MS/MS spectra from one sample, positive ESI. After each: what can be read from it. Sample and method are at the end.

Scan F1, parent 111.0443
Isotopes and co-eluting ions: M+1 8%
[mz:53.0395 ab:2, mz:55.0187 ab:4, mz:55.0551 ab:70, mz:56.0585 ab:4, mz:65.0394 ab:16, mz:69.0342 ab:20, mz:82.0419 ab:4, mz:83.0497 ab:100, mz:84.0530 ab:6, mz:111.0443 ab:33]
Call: Peaks explained: 83.0497 C5H7O+, 69.0342 C4H5O+, 65.0394 C5H5+, 55.0551 C4H7+. Likely formula C6H6O2 ([M+H]+, ion C6H7O2+). Estimated probability 0.95. RT = 5.6 min CE 30.
Structure candidates for C6H6O2 [M+H]+, most likely first: 2-Furanacetaldehyde, O=CCc1ccco1: 39%; Hydroquinone, Oc1ccc(O)cc1: 5%; Resorcinol, Oc1cccc(O)c1: 4%; 2-(furan-3-yl)acetaldehyde, O=CCc1ccoc1: 3%; not listed: 49%

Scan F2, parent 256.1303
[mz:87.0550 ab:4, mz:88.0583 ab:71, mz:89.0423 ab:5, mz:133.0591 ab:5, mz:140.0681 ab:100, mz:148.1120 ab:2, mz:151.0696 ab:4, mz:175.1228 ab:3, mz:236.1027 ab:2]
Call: No annotation. RT = 5.5 min CE 30.

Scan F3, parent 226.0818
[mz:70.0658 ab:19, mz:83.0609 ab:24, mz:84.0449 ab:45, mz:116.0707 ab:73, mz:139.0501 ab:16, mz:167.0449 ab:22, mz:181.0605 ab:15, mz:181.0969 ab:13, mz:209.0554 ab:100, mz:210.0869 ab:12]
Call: The ion is C9H12N3O4+. Estimated probability 0.99. RT = 6.5 min CE 30.

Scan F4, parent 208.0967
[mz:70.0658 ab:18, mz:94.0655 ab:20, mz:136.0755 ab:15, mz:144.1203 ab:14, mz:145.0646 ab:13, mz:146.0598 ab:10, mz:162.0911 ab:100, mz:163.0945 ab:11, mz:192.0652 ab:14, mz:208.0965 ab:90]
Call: Fragments: 162.0911 C10H12NO+, 94.0655 C6H8N+, 70.0658 C4H8N+. Likely formula C11H13NO3 ([M+H]+, ion C11H14NO3+). Estimated probability 0.92. RT = 6.0 min CE 30.

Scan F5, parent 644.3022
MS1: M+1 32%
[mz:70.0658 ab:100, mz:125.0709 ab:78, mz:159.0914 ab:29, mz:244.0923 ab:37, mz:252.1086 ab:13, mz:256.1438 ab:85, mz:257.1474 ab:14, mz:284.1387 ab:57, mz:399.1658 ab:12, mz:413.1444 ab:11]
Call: Likely formula C30H41N7O9 ([M+H]+, ion C30H42N7O9+). Likely class: Polypeptides. Estimated probability 0.99. RT = 6.5 min CE 30.
Structure candidates for C30H41N7O9 [M+H]+, most likely first: CC(C)C(NC(=O)C(CCC(N)=O)NC(=O)C(CC(=O)O)NC(=O)C(Cc1c[nH]c2ccccc12)NC(=O)C1CCCN1)C(=O)O (in silico): 19%; not listed: 81%

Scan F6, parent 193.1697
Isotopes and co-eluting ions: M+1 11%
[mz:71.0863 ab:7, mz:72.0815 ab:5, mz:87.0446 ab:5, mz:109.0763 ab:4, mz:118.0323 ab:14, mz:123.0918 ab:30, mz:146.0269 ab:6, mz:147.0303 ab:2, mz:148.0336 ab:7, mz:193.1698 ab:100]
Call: Peaks explained: 123.0918 C7H11N2+, 109.0763 C6H9N2+, 72.0815 C4H10N+, 71.0863 C5H11+. The ion is C12H21N2+. Estimated probability 0.96. RT = 6.0 min CE 30.

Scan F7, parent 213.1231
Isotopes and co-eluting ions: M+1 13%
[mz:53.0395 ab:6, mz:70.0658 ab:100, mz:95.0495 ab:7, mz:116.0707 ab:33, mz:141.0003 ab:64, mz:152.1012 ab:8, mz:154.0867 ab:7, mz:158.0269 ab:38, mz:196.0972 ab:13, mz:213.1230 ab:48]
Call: Assigned ions: 116.0707 C5H10NO2+, 70.0658 C4H8N+. Likely formula C10H16N2O3 ([M+H]+, ion C10H17N2O3+). Likely class: Carboxylic acids and derivatives. Estimated probability 0.96. RT = 6.4 min CE 30.
Structure candidates for C10H16N2O3 [M+H]+, most likely first: Pro-Pro, O=C(O)C1CCCN1C(=O)C1CCCN1: 48%; not listed: 52%

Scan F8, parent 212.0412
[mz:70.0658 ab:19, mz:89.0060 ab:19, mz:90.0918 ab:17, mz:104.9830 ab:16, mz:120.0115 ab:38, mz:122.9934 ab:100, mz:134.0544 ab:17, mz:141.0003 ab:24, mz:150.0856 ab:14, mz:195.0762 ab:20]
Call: Fragments: 122.9934 C3H7OS2+, 120.0115 C3H6NO2S+, 89.0060 C3H5OS+, 70.0658 C4H8N+. Likely formula C6H13NO3S2 ([M+H]+, ion C6H14NO3S2+). Likely class: Carboxylic acids and derivatives. Estimated probability 0.96. RT = 5.6 min CE 30.

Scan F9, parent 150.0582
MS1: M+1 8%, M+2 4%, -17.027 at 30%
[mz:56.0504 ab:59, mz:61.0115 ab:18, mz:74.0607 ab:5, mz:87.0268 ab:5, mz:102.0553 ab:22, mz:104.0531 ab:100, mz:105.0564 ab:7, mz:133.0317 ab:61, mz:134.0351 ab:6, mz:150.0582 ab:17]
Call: Losses: H3N (ammonia) to 133.0317, CH2O2 (formic acid (or H2O + CO)) to 104.0531, CH4S (methanethiol) to 102.0553. Putatively Methionine (C5H11NO2S, [M+H]+): CSCCC(N)C(=O)O. Compound class: Organic acids and derivatives > Carboxylic acids and derivatives. RT = 6.5 min CE 30.

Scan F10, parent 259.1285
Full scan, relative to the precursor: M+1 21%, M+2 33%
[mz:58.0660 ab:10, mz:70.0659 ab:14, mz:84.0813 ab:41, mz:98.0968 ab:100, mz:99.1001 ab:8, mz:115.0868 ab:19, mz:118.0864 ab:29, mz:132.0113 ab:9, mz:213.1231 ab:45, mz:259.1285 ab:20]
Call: Fragments: 213.1231 C10H17N2O3+, 98.0968 C6H12N+. Likely formula C11H18N2O5 ([M+H]+, ion C11H19N2O5+). Likely class: Carboxylic acids and derivatives. Estimated probability 0.85. RT = 5.3 min CE 30.

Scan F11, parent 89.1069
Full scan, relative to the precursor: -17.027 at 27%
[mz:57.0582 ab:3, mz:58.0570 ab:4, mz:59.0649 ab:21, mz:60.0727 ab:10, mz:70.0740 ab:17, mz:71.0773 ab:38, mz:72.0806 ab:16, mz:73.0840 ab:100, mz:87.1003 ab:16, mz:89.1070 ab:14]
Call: Not annotated. RT = 5.9 min CE 30.

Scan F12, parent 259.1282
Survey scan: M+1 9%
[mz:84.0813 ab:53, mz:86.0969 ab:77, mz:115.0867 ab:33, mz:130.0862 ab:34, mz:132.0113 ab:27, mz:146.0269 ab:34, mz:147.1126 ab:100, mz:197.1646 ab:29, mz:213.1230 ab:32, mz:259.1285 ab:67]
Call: Peaks explained: 147.1126 C6H15N2O2+, 86.0969 C5H12N+, 84.0813 C5H10N+. Likely formula C11H18N2O5 ([M+H]+, ion C11H19N2O5+). Likely class: Carboxylic acids and derivatives. Estimated probability 0.91. RT = 6.5 min CE 30.

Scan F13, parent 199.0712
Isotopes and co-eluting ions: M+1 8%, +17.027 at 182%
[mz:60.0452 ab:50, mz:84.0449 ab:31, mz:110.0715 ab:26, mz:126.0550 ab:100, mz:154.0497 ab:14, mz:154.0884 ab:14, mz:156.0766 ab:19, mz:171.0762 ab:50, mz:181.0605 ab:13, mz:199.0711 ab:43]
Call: Main product ions: 171.0762 C7H11N2O3+, 126.0550 C6H8NO2+, 60.0452 C2H6NO+. The ion is C8H11N2O4+. Likely class: Carboxylic acids and derivatives. Estimated probability 0.99. RT = 6.3 min CE 30.

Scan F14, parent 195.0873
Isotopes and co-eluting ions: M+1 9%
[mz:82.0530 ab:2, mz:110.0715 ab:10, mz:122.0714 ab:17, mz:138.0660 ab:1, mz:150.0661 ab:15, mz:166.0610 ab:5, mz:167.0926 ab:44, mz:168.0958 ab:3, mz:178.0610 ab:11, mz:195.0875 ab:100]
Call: Main product ions: 178.0610 C8H8N3O2+, 167.0926 C7H11N4O+, 166.0610 C7H8N3O2+, 150.0661 C7H8N3O+, 122.0714 C6H8N3+, 110.0715 C5H8N3+. The ion is C8H11N4O2+. Likely class: Carboxylic acids and derivatives. Estimated probability 1.00. RT = 5.2 min CE 30.

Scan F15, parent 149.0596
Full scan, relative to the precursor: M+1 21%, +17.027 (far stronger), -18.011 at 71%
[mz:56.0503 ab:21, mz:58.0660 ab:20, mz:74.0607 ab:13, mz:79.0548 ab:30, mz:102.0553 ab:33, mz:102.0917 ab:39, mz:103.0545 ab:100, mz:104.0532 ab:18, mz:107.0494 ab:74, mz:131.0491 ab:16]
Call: Main product ions: 131.0491 C9H7O+, 107.0494 C7H7O+, 103.0545 C8H7+, 79.0548 C6H7+. Likely formula C9H8O2 ([M+H]+, ion C9H9O2+). Estimated probability 0.95. RT = 5.3 min CE 30.

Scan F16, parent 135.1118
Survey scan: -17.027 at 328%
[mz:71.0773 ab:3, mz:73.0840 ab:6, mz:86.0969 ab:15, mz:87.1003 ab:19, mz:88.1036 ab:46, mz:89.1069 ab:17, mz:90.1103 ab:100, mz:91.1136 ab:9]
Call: Unassigned. RT = 6.1 min CE 30.

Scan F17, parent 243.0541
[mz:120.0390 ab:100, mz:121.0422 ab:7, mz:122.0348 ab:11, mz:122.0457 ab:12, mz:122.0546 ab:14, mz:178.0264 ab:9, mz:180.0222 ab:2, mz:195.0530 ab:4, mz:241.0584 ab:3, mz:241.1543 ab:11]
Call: No annotation. RT = 5.6 min CE 30.

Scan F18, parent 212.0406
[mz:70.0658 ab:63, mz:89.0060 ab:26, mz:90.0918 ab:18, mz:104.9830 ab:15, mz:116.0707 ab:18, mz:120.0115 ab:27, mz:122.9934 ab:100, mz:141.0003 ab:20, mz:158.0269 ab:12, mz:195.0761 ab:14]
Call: Likely formula C6H13NO3S2 ([M+H]+, ion C6H14NO3S2+). Likely class: Carboxylic acids and derivatives. Estimated probability 0.96. RT = 6.0 min CE 30.

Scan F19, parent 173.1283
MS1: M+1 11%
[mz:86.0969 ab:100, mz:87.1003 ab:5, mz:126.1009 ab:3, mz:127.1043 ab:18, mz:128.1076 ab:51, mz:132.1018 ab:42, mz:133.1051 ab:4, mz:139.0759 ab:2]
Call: The ion is C8H17N2O2+. Likely class: Carboxylic acids and derivatives. Estimated probability 0.99. RT = 5.4 min CE 30.

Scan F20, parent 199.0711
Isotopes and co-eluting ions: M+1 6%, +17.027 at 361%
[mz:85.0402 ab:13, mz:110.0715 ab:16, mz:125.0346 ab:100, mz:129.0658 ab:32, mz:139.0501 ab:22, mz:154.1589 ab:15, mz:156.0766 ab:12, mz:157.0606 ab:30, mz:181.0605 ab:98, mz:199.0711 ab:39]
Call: The ion is C8H11N2O4+. Estimated probability 0.99. RT = 5.4 min CE 30.

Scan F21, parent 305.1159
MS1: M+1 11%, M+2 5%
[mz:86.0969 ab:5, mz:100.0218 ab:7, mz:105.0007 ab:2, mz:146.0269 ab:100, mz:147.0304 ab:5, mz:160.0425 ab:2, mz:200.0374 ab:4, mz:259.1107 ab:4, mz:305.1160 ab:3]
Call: Likely formula C12H20N2O5S ([M+H]+, ion C12H21N2O5S+). Likely class: Carboxylic acids and derivatives. Estimated probability 0.99. RT = 6.5 min CE 30.

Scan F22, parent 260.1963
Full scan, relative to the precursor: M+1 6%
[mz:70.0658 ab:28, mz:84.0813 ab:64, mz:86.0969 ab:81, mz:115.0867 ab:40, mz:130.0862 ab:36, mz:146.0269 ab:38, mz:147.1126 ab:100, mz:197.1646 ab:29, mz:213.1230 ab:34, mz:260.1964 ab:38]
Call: Likely formula C12H25N3O3 ([M+H]+, ion C12H26N3O3+). Likely class: Carboxylic acids and derivatives. Estimated probability 0.98. RT = 6.4 min CE 30.

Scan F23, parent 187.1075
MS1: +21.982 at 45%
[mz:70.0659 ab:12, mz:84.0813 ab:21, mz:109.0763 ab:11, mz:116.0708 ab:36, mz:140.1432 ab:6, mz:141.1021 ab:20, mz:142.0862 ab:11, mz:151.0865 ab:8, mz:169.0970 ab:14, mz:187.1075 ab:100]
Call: The ion is C8H15N2O3+. Estimated probability 0.99. RT = 6.0 min CE 30.

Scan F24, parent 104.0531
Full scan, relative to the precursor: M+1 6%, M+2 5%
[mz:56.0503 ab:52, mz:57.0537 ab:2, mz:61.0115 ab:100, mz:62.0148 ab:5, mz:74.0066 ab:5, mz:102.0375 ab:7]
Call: Main product ions: 74.0066 C2H4NS+, 61.0115 C2H5S+, 56.0503 C3H6N+. The ion is C4H10NS+. Possibly formed in the source. Estimated probability 1.00. RT = 6.5 min CE 30.

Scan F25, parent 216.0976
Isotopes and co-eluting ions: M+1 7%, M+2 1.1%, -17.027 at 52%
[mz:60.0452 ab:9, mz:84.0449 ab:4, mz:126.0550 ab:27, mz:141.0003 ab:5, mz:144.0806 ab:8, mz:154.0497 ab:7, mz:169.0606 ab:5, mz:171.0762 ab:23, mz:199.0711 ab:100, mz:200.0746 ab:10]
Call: The ion is C8H14N3O4+. Likely class: Carboxylic acids and derivatives. Estimated probability 1.00. RT = 6.4 min CE 30.

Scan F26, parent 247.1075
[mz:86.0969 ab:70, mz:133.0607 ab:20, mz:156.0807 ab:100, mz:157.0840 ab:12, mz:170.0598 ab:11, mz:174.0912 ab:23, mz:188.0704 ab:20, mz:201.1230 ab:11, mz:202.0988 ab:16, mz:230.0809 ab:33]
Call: Likely formula C13H14N2O3 ([M+H]+, ion C13H15N2O3+). Estimated probability 0.92. RT = 5.6 min CE 30.
Structure candidates for C13H14N2O3 [M+H]+, most likely first: O=C(O)C1Cc2c([nH]c3ccccc23)C(CO)N1: 43%; 2-amino-5-(1H-indol-3-yl)-4-oxopentanoic acid, NC(CC(=O)Cc1c[nH]c2ccccc12)C(=O)O: 4%; not listed: 53%

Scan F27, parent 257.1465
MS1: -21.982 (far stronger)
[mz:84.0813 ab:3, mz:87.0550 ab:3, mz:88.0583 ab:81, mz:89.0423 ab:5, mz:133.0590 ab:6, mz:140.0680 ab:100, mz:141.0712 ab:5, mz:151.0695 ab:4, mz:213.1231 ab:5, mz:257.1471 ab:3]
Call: The ion is C10H22N2NaO4+. This ion alone may not settle the call. Estimated probability 0.95. RT = 5.5 min CE 30.

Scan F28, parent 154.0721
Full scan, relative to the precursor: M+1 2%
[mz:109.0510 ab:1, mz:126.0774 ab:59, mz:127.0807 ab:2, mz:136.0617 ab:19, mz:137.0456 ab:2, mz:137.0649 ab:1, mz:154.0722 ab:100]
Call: The precursor loses H3N (ammonia) to 137.0456, H2O (water) to 136.0617, CH3NO (formamide (or NH3 + CO)) to 109.0510. Level 2: C5H7N5O | [M+H]+ | n1cnc(N)c(NC=O)c1N. (Diazines). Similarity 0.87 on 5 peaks. RT = 5.9 min CE 30.

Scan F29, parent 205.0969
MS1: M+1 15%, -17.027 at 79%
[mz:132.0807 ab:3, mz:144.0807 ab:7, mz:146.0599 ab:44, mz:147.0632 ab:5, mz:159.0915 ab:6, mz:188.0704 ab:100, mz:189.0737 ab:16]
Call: Neutral formula C11H12N2O2 ([M+H]+); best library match Tryptophan, SMILES NC(Cc1c[nH]c2ccccc12)C(=O)O. The spectrum does not separate it from O=C(O)CNCc1c[nH]c2ccccc12. Belongs to Organoheterocyclic compounds / Indoles and derivatives. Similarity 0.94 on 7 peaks. RT = 6.5 min CE 30.

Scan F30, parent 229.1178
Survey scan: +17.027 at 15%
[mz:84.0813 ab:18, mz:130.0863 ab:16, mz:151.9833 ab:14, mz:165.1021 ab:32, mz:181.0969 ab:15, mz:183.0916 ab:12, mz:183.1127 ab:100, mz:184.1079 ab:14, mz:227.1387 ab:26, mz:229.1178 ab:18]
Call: Likely formula C10H16N2O4 ([M+H]+, ion C10H17N2O4+). Likely class: Carboxylic acids and derivatives. Estimated probability 0.93. RT = 5.7 min CE 30.

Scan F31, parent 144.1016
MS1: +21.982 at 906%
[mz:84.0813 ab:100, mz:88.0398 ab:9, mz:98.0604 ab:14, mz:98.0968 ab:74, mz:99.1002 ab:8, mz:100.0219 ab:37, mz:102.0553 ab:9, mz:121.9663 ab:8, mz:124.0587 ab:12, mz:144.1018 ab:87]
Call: The ion is C7H14NO2+. Estimated probability 1.00. RT = 5.7 min CE 30.

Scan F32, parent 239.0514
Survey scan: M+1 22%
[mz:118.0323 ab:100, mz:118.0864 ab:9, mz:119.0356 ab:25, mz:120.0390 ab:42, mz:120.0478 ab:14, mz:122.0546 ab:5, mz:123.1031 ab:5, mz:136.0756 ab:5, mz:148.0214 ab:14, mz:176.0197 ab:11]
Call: Not annotated. RT = 5.2 min CE 30.

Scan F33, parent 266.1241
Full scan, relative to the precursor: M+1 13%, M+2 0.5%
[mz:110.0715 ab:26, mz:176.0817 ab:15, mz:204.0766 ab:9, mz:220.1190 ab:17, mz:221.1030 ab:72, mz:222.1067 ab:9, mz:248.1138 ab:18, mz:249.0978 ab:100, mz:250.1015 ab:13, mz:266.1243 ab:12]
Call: Likely formula C11H15N5O3 ([M+H]+, ion C11H16N5O3+). Likely class: Carboxylic acids and derivatives. Estimated probability 0.93. RT = 6.0 min CE 30.
Structure candidates, most likely first: NC(=O)CCC1NC(=O)C(Cc2cnc[nH]2)NC1=O as [M+H]+ (in silico): 19%; glutaminylhistidine, NC(=O)CCC(N)C(=O)NC(Cc1cnc[nH]1)C(=O)O as [M+H-H2O]+: 4%; not listed: 77%

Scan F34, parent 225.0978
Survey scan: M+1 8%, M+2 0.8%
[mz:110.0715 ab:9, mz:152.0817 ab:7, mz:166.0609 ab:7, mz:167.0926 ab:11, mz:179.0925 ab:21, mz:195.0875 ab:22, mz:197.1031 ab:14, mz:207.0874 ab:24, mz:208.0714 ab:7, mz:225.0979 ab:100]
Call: Likely formula C9H12N4O3 ([M+H]+, ion C9H13N4O3+). Likely class: Carboxylic acids and derivatives. Estimated probability 0.97. RT = 5.8 min CE 30.
Structure candidates for C9H12N4O3 [M+H]+, most likely first: O=C1NC(Cc2cnc[nH]2)C(=O)NC1CO (in silico): 15%; not listed: 85%

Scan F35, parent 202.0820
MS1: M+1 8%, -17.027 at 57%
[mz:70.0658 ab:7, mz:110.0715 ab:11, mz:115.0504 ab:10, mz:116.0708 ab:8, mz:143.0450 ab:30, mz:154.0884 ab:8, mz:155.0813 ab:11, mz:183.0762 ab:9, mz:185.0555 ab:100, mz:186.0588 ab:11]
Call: The ion is C7H12N3O4+. Estimated probability 1.00. RT = 6.6 min CE 30.

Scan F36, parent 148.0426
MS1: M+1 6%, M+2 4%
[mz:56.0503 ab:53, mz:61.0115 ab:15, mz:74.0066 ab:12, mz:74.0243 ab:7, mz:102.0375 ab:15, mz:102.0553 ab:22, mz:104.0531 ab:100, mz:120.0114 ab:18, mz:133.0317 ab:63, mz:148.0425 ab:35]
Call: Assigned ions: 104.0531 C4H10NS+, 56.0503 C3H6N+. The ion is C5H10NO2S+. Estimated probability 0.98. RT = 6.3 min CE 30.

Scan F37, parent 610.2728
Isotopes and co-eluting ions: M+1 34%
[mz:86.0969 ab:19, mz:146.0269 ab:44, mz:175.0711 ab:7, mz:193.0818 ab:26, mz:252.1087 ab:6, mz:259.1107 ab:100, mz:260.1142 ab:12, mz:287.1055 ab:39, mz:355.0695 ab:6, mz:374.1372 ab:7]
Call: Unknown. RT = 6.1 min CE 30.

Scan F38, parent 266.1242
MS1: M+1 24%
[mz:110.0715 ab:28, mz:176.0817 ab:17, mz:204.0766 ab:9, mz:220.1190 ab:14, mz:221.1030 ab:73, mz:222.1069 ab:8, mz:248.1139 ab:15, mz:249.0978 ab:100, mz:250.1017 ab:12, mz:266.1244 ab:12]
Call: Likely formula C11H15N5O3 ([M+H]+, ion C11H16N5O3+). Likely class: Carboxylic acids and derivatives. Estimated probability 0.93. RT = 5.6 min CE 30.
Structure candidates, most likely first: NC(=O)CCC1NC(=O)C(Cc2cnc[nH]2)NC1=O as [M+H]+ (in silico): 19%; glutaminylhistidine, NC(=O)CCC(N)C(=O)NC(Cc1cnc[nH]1)C(=O)O as [M+H-H2O]+: 4%; not listed: 77%

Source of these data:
Organism: Mus musculus gut microbiota
Acquired on: Thermo Q Exactive Orbitrap
Study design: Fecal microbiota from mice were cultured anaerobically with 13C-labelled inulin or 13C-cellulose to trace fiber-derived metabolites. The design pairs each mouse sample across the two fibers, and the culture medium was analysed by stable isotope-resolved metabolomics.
This injection: material: culture medium of fecal microbiota; method: HILIC positive mode; dose: 4 g/L; time: 24 h; treatment: 13C-inulin
Project: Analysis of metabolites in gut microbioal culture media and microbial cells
